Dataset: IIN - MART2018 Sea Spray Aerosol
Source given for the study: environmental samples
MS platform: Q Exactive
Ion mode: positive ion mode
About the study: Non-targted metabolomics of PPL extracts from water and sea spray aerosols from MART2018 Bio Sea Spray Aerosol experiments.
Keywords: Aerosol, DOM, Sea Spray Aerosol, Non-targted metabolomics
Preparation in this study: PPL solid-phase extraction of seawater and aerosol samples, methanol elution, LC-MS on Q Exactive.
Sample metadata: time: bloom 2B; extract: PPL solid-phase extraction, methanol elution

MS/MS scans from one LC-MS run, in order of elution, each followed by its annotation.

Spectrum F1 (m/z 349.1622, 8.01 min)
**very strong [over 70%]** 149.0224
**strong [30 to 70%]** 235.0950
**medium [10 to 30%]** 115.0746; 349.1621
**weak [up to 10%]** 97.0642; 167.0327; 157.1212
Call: The ion is C19H25O6+.
Annotated peaks: 97.0642 C6H9O+; 115.0746 C6H11O2+; 149.0224 C8H5O3+; 235.0950 C13H15O4+; 349.1621 C19H25O6+ (precursor)

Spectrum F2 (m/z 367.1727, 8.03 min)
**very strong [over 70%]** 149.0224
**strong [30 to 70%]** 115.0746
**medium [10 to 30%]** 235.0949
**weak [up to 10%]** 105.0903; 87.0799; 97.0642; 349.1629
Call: The ion is C19H27O7+.
Annotated peaks: 87.0799 C5H11O+; 97.0642 C6H9O+; 105.0903 C5H13O2+; 115.0746 C6H11O2+; 149.0224 C8H5O3+; 235.0949 C13H15O4+

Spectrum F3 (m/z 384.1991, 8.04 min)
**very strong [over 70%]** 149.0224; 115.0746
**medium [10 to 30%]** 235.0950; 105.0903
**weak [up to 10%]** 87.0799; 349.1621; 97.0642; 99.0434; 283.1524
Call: Ion C19H30NO7+, likely [M+NH4]+ of C19H26O7; structure open.
Annotated peaks: 87.0799 C5H11O+; 97.0642 C6H9O+; 105.0903 C5H13O2+; 115.0746 C6H11O2+; 149.0224 C8H5O3+; 235.0950 C13H15O4+; 349.1621 C19H25O6+ loss of H2O + NH3

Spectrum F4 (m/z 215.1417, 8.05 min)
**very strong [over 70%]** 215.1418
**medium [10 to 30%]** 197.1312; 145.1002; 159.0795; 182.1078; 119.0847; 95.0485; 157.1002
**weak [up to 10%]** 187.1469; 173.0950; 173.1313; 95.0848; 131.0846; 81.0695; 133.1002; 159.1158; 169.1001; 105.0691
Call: The ion is C15H19O+. Class: Prenol lipids.
Annotated peaks: 81.0695 C6H9+; 95.0485 C6H7O+; 95.0848 C7H11+; 105.0691 C8H9+; 119.0847 C9H11+ loss of C6H8O; 131.0846 C10H11+ loss of C5H8O; 133.1002 C10H13+ loss of C5H6O; 145.1002 C11H13+ loss of C4H6O; 157.1002 C12H13+ loss of C3H6O; 159.0795 C11H11O+ loss of C4H8; 159.1158 C12H15+ loss of C3H4O; 169.1001 C13H13+ loss of C2H6O; 173.0950 C12H13O+ loss of C3H6; 173.1313 C13H17+ loss of C2H2O; 182.1078 C14H14+•; 187.1469 C14H19+ loss of CO; 197.1312 C15H17+ loss of H2O; 215.1418 C15H19O+ (precursor)

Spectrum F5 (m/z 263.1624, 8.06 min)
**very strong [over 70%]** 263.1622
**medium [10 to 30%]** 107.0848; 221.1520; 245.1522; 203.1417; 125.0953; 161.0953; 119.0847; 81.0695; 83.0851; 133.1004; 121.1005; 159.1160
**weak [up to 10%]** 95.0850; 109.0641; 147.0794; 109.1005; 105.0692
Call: The ion is C16H23O3+.
Annotated peaks: 81.0695 C6H9+; 83.0851 C6H11+; 95.0850 C7H11+; 105.0692 C8H9+; 107.0848 C8H11+; 109.0641 C7H9O+; 109.1005 C8H13+; 119.0847 C9H11+; 121.1005 C9H13+; 125.0953 C8H13O+; 133.1004 C10H13+; 147.0794 C10H11O+; 159.1160 C12H15+; 161.0953 C11H13O+; 203.1417 C14H19O+ loss of C2H4O2; 221.1520 C14H21O2+ loss of C2H2O; 245.1522 C16H21O2+ loss of H2O; 263.1622 C16H23O3+ (precursor)

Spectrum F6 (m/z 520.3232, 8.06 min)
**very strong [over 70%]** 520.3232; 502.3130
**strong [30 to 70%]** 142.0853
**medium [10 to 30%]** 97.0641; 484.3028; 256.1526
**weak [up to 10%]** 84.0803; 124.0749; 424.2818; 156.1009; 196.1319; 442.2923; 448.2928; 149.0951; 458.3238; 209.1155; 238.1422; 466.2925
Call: The ion is C29H46NO7+.
Annotated peaks: 84.0803 C5H10N+; 97.0641 C6H9O+; 124.0749 C7H10NO+; 142.0853 C7H12NO2+; 149.0951 C10H13O+; 156.1009 C8H14NO2+; 196.1319 C11H18NO2+; 256.1526 C13H22NO4+; 424.2818 C27H38NO3+ loss of C2H8O4; 442.2923 C27H40NO4+ loss of C2H6O3; 484.3028 C29H42NO5+ loss of 2 H2O; 502.3130 C29H44NO6+ loss of H2O; 520.3232 C29H46NO7+ (precursor)

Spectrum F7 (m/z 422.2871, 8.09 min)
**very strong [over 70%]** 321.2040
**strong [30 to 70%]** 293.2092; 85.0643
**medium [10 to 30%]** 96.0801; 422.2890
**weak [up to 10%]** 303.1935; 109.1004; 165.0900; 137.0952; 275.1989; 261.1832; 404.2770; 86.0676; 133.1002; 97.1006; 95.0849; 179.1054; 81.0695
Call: The ion is C24H40NO5+.
Annotated peaks: 85.0643 C5H9O+; 95.0849 C7H11+; 96.0801 C6H10N+; 97.1006 C7H13+; 109.1004 C8H13+; 133.1002 C10H13+; 137.0952 C9H13O+; 165.0900 C10H13O2+; 179.1054 C11H15O2+; 261.1832 C17H25O2+; 275.1989 C18H27O2+; 293.2092 C18H29O3+; 303.1935 C19H27O3+; 321.2040 C19H29O4+; 404.2770 C24H38NO4+ loss of H2O; 422.2890 C24H40NO5+ (precursor)

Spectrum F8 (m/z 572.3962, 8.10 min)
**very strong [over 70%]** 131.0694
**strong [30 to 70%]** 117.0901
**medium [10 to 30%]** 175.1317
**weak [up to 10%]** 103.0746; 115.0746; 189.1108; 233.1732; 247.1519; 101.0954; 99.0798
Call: Ion C27H58NO11+, likely [M+NH4]+ of C27H54O11; structure open. Class: Organooxygen compounds.
Chance of each structure for C27H54O11 [M+NH4]+: CC(O)COC(C)COC(C)COC(C)COC(C)COC(C)COC(C)COC(C)COC(C)C(=O)O (in silico) 0.21; CC(O)COC(C)COC(C)COC(C)C(=O)OC(C)COC(C)COC(C)COC(C)COC(C)CO 0.06; CC(O)COC(C)COC(C)COC(C)COC(C)COC(C)COC(C)COC(C)COCCC(=O)O 0.04; none of these 0.69
Annotated peaks: 103.0746 C5H11O2+; 115.0746 C6H11O2+; 117.0901 C6H13O2+; 131.0694 C6H11O3+; 175.1317 C9H19O3+; 189.1108 C9H17O4+; 233.1732 C12H25O4+

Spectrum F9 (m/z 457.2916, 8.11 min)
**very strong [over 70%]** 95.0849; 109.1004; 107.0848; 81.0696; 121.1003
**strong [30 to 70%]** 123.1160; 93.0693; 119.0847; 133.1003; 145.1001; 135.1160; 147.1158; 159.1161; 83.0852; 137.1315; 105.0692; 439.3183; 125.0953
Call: The ion is C28H41O5+.
Annotated peaks: 81.0696 C6H9+; 83.0852 C6H11+; 93.0693 C7H9+; 95.0849 C7H11+; 105.0692 C8H9+; 107.0848 C8H11+; 109.1004 C8H13+; 119.0847 C9H11+; 121.1003 C9H13+; 123.1160 C9H15+; 125.0953 C8H13O+; 133.1003 C10H13+; 135.1160 C10H15+; 137.1315 C10H17+; 145.1001 C11H13+; 147.1158 C11H15+; 159.1161 C12H15+

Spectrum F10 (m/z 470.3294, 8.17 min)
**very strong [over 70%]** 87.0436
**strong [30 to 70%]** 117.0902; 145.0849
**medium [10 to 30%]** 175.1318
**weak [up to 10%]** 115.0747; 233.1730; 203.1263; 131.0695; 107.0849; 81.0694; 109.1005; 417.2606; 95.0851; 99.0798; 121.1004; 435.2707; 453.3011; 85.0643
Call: Ion C22H48NO9+, likely [M+NH4]+ of C22H44O9; structure open.
Annotated peaks: 81.0694 C6H9+; 87.0436 C4H7O2+; 95.0851 C7H11+; 107.0849 C8H11+; 109.1005 C8H13+; 115.0747 C6H11O2+; 117.0902 C6H13O2+; 131.0695 C6H11O3+; 145.0849 C7H13O3+; 175.1318 C9H19O3+; 203.1263 C10H19O4+; 233.1730 C12H25O4+

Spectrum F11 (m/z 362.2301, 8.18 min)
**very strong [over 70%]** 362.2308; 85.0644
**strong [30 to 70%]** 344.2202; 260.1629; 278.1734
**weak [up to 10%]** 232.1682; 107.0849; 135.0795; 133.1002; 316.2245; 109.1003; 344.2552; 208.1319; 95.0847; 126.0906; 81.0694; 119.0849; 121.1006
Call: Ion C21H32NO4+, likely [M+H]+ of C21H31NO4; structure open.
Annotated peaks: 85.0644 C5H9O+; 107.0849 C8H11+; 133.1002 C10H13+; 135.0795 C9H11O+; 232.1682 C15H22NO+; 260.1629 C16H22NO2+; 278.1734 C16H24NO3+ loss of C5H8O; 316.2245 C20H30NO2+ loss of CH2O2; 344.2202 C21H30NO3+ loss of H2O; 362.2308 C21H32NO4+ (precursor)

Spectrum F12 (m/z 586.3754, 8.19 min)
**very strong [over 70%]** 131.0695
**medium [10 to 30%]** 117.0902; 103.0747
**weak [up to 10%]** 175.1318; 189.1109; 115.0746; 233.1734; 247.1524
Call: Ion C27H56NO12+, likely [M+NH4]+ of C27H52O12; structure open. Class: Carboxylic acids and derivatives.
Annotated peaks: 103.0747 C5H11O2+; 117.0902 C6H13O2+; 131.0695 C6H11O3+; 175.1318 C9H19O3+; 189.1109 C9H17O4+

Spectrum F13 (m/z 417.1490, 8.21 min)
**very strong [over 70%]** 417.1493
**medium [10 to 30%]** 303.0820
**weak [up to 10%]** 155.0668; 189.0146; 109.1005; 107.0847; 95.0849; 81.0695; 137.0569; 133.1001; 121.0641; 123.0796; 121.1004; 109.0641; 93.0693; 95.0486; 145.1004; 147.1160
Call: Ion C20H26NaO8+, likely [M+Na]+ of C20H26O8; structure open.
Chance of each structure for C20H26O8 [M+Na]+: 6-[2-(5-carboxypentoxycarbonyl)benzoyl]oxyhexanoic acid, O=C(O)CCCCCOC(=O)c1ccccc1C(=O)OCCCCCC(=O)O 0.14; none of these 0.86
Annotated peaks: 81.0695 C6H9+; 93.0693 C7H9+; 95.0486 C6H7O+; 95.0849 C7H11+; 107.0847 C8H11+; 109.0641 C7H9O+; 109.1005 C8H13+; 121.0641 C8H9O+; 121.1004 C9H13+; 123.0796 C8H11O+; 133.1001 C10H13+; 137.0569 C6H10NaO2+; 145.1004 C11H13+; 147.1160 C11H15+; 155.0668 C6H12NaO3+; 189.0146 C8H6NaO4+; 303.0820 C14H16NaO6+; 417.1493 C20H26NaO8+ (precursor)

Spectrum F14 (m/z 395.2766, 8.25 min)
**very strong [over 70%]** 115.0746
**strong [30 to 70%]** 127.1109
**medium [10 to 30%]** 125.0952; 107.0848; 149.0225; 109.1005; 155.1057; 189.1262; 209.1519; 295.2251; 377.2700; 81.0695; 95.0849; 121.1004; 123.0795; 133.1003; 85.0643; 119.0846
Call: Ion formula probably C23H39O5+.
Annotated peaks: 81.0695 C6H9+; 85.0643 C5H9O+; 95.0849 C7H11+; 107.0848 C8H11+; 109.1005 C8H13+; 115.0746 C6H11O2+; 119.0846 C9H11+; 121.1004 C9H13+; 123.0795 C8H11O+; 125.0952 C8H13O+; 127.1109 C8H15O+; 133.1003 C10H13+; 149.0225 C8H5O3+; 155.1057 C9H15O2+; 189.1262 C13H17O+; 209.1519 C13H21O2+; 295.2251 C18H31O3+

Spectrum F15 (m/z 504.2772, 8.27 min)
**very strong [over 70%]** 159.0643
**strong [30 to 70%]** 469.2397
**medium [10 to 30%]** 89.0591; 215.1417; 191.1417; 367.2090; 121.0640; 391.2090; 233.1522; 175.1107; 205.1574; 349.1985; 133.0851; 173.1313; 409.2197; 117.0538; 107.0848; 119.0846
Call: Ion C24H42NO10+, likely [M+NH4]+ of C24H38O10; structure open.
Annotated peaks: 89.0591 C4H9O2+; 107.0848 C8H11+; 117.0538 C5H9O3+; 119.0846 C9H11+; 121.0640 C8H9O+; 133.0851 C6H13O3+; 159.0643 C7H11O4+; 173.1313 C13H17+; 175.1107 C12H15O+; 191.1417 C13H19O+; 205.1574 C14H21O+; 215.1417 C15H19O+; 233.1522 C15H21O2+; 367.2090 C20H31O6+; 391.2090 C22H31O6+; 409.2197 C22H33O7+ loss of C2H9NO3; 469.2397 C24H37O9+ loss of H2O + NH3

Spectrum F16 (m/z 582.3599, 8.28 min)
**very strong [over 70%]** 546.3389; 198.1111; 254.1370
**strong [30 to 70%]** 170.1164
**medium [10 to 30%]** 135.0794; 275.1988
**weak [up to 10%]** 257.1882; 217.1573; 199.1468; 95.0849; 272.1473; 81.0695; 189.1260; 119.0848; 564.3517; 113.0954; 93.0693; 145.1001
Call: The ion is C31H52NO9+.
Annotated peaks: 95.0849 C7H11+; 135.0794 C9H11O+; 170.1164 C9H16NO2+; 198.1111 C10H16NO3+; 199.1468 C15H19+; 217.1573 C15H21O+; 254.1370 C13H20NO4+; 257.1882 C18H25O+; 272.1473 C13H22NO5+; 275.1988 C18H27O2+; 546.3389 C31H48NO7+ loss of 2 H2O

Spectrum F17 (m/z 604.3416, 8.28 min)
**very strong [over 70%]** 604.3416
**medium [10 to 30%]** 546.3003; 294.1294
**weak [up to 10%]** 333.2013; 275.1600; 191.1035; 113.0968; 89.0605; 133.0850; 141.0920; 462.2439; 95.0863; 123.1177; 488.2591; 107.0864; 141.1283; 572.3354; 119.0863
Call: The ion is C31H51NNaO9+. Another ion of the same compound would help confirm this.
Annotated peaks: 191.1035 C10H16NaO2+; 275.1600 C15H24NaO3+; 294.1294 C13H21NNaO5+; 333.2013 C18H30NaO4+; 546.3003 C28H45NNaO8+ loss of C3H6O; 604.3416 C31H51NNaO9+ (precursor)

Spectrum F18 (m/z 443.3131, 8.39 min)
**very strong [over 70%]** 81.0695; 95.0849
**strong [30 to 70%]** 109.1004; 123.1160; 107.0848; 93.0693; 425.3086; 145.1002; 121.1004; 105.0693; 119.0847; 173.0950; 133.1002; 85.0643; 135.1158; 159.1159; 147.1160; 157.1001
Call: Level 3: related to the [M+H]+ ion of a known compound, CC(C(O)C=CC(C)(C)O)C1CCC2(C)C3C(=O)C=C4C(CCC(O)C4(C)C)C3(C)CCC12C, with -C2H6 (-30.0470 Da). Ion C28H43O4+, neutral C28H42O4. The scaffold is a hypothesis.
Annotated peaks: 81.0695 C6H9+; 93.0693 C7H9+; 95.0849 C7H11+; 105.0693 C8H9+; 107.0848 C8H11+; 109.1004 C8H13+; 119.0847 C9H11+; 121.1004 C9H13+; 123.1160 C9H15+; 133.1002 C10H13+; 135.1158 C10H15+; 145.1002 C11H13+; 147.1160 C11H15+; 157.1001 C12H13+; 159.1159 C12H15+; 173.0950 C12H13O+

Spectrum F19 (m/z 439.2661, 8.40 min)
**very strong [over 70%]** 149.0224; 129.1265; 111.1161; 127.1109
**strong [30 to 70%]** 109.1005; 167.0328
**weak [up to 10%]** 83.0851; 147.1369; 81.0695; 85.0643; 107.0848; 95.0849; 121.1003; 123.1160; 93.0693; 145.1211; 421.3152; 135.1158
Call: Ion C24H39O7+, likely [M+H]+ of C24H38O7; structure open.
Annotated peaks: 81.0695 C6H9+; 83.0851 C6H11+; 85.0643 C5H9O+; 95.0849 C7H11+; 107.0848 C8H11+; 109.1005 C8H13+; 111.1161 C8H15+; 127.1109 C8H15O+; 129.1265 C8H17O+; 147.1369 C8H19O2+; 149.0224 C8H5O3+; 167.0328 C8H7O4+

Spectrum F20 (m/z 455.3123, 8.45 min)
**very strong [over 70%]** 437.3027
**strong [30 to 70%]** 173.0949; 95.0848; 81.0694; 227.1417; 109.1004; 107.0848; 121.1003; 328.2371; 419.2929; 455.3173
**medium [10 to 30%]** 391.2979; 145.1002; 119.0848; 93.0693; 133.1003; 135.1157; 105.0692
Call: The ion is C29H43O4+. Class: Steroids and steroid derivatives.
Annotated peaks: 81.0694 C6H9+; 93.0693 C7H9+; 95.0848 C7H11+; 105.0692 C8H9+; 107.0848 C8H11+; 109.1004 C8H13+; 119.0848 C9H11+; 121.1003 C9H13+; 133.1003 C10H13+; 135.1157 C10H15+; 145.1002 C11H13+; 173.0949 C12H13O+; 227.1417 C16H19O+; 328.2371 C22H32O2+•; 391.2979 C28H39O+ loss of CH2O2 + H2O; 419.2929 C29H39O2+ loss of 2 H2O; 437.3027 C29H41O3+ loss of H2O; 455.3173 C29H43O4+ (precursor)

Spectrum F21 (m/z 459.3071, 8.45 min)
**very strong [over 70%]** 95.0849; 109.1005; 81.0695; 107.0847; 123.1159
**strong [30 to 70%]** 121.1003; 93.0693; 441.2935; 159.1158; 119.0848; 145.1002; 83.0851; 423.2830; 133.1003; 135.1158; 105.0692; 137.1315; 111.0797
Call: Ion C28H43O5+, likely [M+H]+ of C28H42O5; structure open.
Annotated peaks: 81.0695 C6H9+; 83.0851 C6H11+; 93.0693 C7H9+; 95.0849 C7H11+; 105.0692 C8H9+; 107.0847 C8H11+; 109.1005 C8H13+; 111.0797 C7H11O+; 119.0848 C9H11+; 121.1003 C9H13+; 123.1159 C9H15+; 133.1003 C10H13+; 135.1158 C10H15+; 137.1315 C10H17+; 145.1002 C11H13+; 159.1158 C12H15+

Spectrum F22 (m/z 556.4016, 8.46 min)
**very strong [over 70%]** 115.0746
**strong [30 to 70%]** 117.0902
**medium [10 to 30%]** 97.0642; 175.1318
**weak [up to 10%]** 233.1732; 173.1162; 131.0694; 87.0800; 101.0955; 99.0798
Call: Ion C27H58NO10+, likely [M+NH4]+ of C27H54O10; structure open.
Annotated peaks: 97.0642 C6H9O+; 115.0746 C6H11O2+; 117.0902 C6H13O2+; 173.1162 C9H17O3+; 175.1318 C9H19O3+; 233.1732 C12H25O4+

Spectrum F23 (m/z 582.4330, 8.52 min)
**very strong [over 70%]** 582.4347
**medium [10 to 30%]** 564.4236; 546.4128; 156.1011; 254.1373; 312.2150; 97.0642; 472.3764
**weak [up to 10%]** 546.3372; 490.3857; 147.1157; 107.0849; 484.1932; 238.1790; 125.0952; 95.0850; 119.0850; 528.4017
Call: The ion is C33H60NO7+.
Annotated peaks: 95.0850 C7H11+; 97.0642 C6H9O+; 107.0849 C8H11+; 119.0850 C9H11+; 125.0952 C8H13O+; 147.1157 C11H15+; 156.1011 C8H14NO2+; 238.1790 C14H24NO2+; 254.1373 C13H20NO4+; 312.2150 C17H30NO4+; 472.3764 C30H50NO3+; 490.3857 C30H52NO4+ loss of C3H8O3; 528.4017 C33H54NO4+ loss of 3 H2O; 546.4128 C33H56NO5+ loss of 2 H2O; 564.4236 C33H58NO6+ loss of H2O; 582.4347 C33H60NO7+ (precursor)

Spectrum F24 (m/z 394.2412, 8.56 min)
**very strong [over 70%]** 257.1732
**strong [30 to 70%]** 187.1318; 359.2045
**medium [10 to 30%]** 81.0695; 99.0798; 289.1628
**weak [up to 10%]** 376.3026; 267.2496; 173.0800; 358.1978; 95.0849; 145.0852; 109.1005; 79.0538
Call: Ion C18H36NO8+, likely [M+NH4]+ of C18H32O8; structure open. Class: Fatty Acyls.
Annotated peaks: 81.0695 C6H9+; 99.0798 C6H11O+; 187.1318 C10H19O3+; 257.1732 C14H25O4+; 289.1628 C14H25O6+; 359.2045 C18H31O7+ loss of H2O + NH3

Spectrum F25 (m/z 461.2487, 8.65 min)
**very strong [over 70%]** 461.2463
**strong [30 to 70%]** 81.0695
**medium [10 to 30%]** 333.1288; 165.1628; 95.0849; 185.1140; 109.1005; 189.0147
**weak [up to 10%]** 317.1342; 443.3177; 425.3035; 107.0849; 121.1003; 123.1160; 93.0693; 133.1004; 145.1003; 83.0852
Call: Ion C24H38NaO7+, likely [M+Na]+ of C24H38O7; structure open.
Annotated peaks: 81.0695 C6H9+; 83.0852 C6H11+; 93.0693 C7H9+; 95.0849 C7H11+; 107.0849 C8H11+; 109.1005 C8H13+; 121.1003 C9H13+; 123.1160 C9H15+; 133.1004 C10H13+; 145.1003 C11H13+; 165.1628 C12H21+; 185.1140 C8H18NaO3+; 189.0147 C8H6NaO4+; 317.1342 C16H22NaO5+; 333.1288 C16H22NaO6+; 461.2463 C24H38NaO7+ (precursor)

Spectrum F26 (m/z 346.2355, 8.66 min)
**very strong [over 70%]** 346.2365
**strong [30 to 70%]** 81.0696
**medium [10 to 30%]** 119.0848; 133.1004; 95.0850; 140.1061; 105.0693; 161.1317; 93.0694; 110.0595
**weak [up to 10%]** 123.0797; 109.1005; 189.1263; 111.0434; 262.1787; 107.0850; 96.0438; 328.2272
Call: The ion is C21H32NO3+.
Annotated peaks: 81.0696 C6H9+; 93.0694 C7H9+; 95.0850 C7H11+; 96.0438 C5H6NO+; 105.0693 C8H9+; 107.0850 C8H11+; 109.1005 C8H13+; 110.0595 C6H8NO+; 111.0434 C6H7O2+; 119.0848 C9H11+; 123.0797 C8H11O+; 133.1004 C10H13+; 140.1061 C8H14NO+; 161.1317 C12H17+; 189.1263 C13H17O+; 262.1787 C16H24NO2+ loss of C5H8O; 346.2365 C21H32NO3+ (precursor)

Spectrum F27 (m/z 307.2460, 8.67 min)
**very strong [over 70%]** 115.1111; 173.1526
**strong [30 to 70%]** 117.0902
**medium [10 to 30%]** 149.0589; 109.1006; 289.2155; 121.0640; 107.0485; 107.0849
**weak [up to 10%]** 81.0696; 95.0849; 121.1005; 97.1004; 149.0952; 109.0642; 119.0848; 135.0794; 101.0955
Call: Ion C16H35O5+, likely [M+H]+ of C16H34O5; structure open. Class: Organooxygen compounds.
Annotated peaks: 81.0696 C6H9+; 95.0849 C7H11+; 97.1004 C7H13+; 101.0955 C6H13O+; 107.0485 C7H7O+; 107.0849 C8H11+; 109.0642 C7H9O+; 109.1006 C8H13+; 115.1111 C7H15O+; 117.0902 C6H13O2+; 119.0848 C9H11+; 121.0640 C8H9O+; 121.1005 C9H13+; 135.0794 C9H11O+; 149.0952 C10H13O+; 173.1526 C10H21O2+

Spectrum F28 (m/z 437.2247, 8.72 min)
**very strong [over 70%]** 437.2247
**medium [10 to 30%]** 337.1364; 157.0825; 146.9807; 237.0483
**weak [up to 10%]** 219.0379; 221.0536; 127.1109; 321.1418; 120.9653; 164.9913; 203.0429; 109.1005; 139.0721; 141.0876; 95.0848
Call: Ion C18H39NaO8P+, likely [M+Na]+ of C18H39O8P; structure open. Class: Organic phosphoric acids and derivatives.
Chance of each structure for C18H39O8P [M+Na]+: bis(2-butoxyethyl) 2-(4-hydroxybutoxy)ethyl phosphate, CCCCOCCOP(=O)(OCCOCCCC)OCCOCCCCO 0.36; bis(2-butoxyethyl) 2-(3-hydroxybutoxy)ethyl phosphate, CCCCOCCOP(=O)(OCCOCCCC)OCCOCCC(C)O 0.25; bis(2-butoxyethyl) 2-(2-hydroxybutoxy)ethyl phosphate, CCCCOCCOP(=O)(OCCOCCCC)OCCOCC(O)CC (in silico) 0.04; none of these 0.35
Annotated peaks: 109.1005 C8H13+; 127.1109 C8H15O+; 139.0721 C6H12NaO2+; 146.9807 C2H5NaO4P+; 157.0825 C6H14NaO3+; 164.9913 C2H7NaO5P+; 203.0429 C6H13NaO4P+; 219.0379 C6H13NaO5P+; 221.0536 C6H15NaO5P+; 237.0483 C6H15NaO6P+; 321.1418 C12H27NaO6P+; 337.1364 C12H27NaO7P+; 437.2247 C18H39NaO8P+ (precursor)

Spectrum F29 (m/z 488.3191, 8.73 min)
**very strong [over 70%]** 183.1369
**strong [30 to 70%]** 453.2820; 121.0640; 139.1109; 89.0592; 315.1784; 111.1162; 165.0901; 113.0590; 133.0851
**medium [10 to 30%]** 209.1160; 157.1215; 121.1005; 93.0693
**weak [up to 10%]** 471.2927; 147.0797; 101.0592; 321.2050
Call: Ion C25H46NO8+, likely [M+NH4]+ of C25H42O8; structure open.
Annotated peaks: 89.0592 C4H9O2+; 93.0693 C7H9+; 101.0592 C5H9O2+; 111.1162 C8H15+; 113.0590 C6H9O2+; 121.0640 C8H9O+; 121.1005 C9H13+; 133.0851 C6H13O3+; 139.1109 C9H15O+; 147.0797 C10H11O+; 157.1215 C9H17O2+; 165.0901 C10H13O2+; 183.1369 C11H19O2+; 209.1160 C12H17O3+; 315.1784 C16H27O6+; 453.2820 C25H41O7+ loss of H2O + NH3; 471.2927 C25H43O8+ loss of NH3
